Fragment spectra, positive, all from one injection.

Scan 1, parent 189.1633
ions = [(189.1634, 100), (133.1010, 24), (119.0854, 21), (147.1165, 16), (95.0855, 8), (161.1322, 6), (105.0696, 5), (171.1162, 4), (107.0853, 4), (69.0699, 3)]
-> Composition C14H21+; not identified further. Confidence 1.00. RT 18.1 min.
Assigned peaks: 69.0699: C5H9+ (C9H12 lost) | 95.0855: C7H11+ (C7H10 lost) | 105.0696: C8H9+ (C6H12 lost) | 107.0853: C8H11+ (C6H10 lost) | 119.0854: C9H11+ (C5H10 lost) | 133.1010: C10H13+ (C4H8 lost) | 147.1165: C11H15+ (C3H6 lost) | 161.1322: C12H17+ (C2H4 lost) | 189.1634: C14H21+ (precursor)

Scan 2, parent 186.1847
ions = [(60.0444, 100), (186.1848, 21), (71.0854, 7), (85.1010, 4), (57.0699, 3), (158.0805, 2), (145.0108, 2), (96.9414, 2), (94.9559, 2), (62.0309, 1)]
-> C11H24NO+; most likely C11H23NO as [M+H]+. No structure assigned. Confidence 0.99. RT 18.1 min.
Assigned peaks: 60.0444: C2H6NO+ (C9H18 lost) | 71.0854: C5H11+ (C6H13NO lost) | 186.1848: C11H24NO+ (precursor)

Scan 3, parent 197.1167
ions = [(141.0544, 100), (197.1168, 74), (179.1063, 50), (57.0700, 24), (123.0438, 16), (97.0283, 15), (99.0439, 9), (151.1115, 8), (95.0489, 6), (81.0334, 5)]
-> Composition C11H17O3+; not identified further. Confidence 1.00. RT 18.0 min.
Assigned peaks: 57.0700: C4H9+ (C7H8O3 lost) | 81.0334: C5H5O+ (C6H12O2 lost) | 95.0489: C6H7O+ (C5H10O2 lost) | 97.0283: C5H5O2+ (C6H12O lost) | 99.0439: C5H7O2+ (C6H10O lost) | 123.0438: C7H7O2+ (C4H10O lost) | 141.0544: C7H9O3+ (C4H8 lost) | 151.1115: C10H15O+ (CH2O2 lost) | 179.1063: C11H15O2+ (H2O lost) | 197.1168: C11H17O3+ (precursor)

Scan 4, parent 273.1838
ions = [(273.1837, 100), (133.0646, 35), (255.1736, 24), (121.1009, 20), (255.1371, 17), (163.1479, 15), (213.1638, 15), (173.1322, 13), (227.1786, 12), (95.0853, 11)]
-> Tentative composition C18H25O2+. Confidence 0.85. RT 18.1 min.
Assigned peaks: 95.0853: C7H11+ (C11H14O2 lost) | 121.1009: C9H13+ (C9H12O2 lost) | 133.0646: C9H9O+ (C9H16O lost) | 163.1479: C12H19+ (C6H6O2 lost) | 173.1322: C13H17+ (C5H8O2 lost) | 213.1638: C16H21+ (C2H4O2 lost) | 227.1786: C17H23+ (CH2O2 lost) | 255.1736: C18H23O+ (H2O lost) | 273.1837: C18H25O2+ (precursor)

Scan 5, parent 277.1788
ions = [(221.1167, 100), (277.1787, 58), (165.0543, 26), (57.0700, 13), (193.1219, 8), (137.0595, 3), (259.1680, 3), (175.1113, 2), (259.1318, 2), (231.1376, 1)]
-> Composition C17H25O3+; not identified further. Confidence 1.00. RT 18.0 min.
Assigned peaks: 57.0700: C4H9+ | 165.0543: C9H9O3+ (C8H16 lost) | 193.1219: C12H17O2+ (C5H8O lost) | 221.1167: C13H17O3+ (C4H8 lost) | 277.1787: C17H25O3+ (precursor)

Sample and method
Acquired on: Q Exactive HF
Setting: river, Luxembourg monitoring
Extract: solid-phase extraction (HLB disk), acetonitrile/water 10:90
Method: LC-HRMS Q Exactive HF, positive mode
Material: river surface water
Study: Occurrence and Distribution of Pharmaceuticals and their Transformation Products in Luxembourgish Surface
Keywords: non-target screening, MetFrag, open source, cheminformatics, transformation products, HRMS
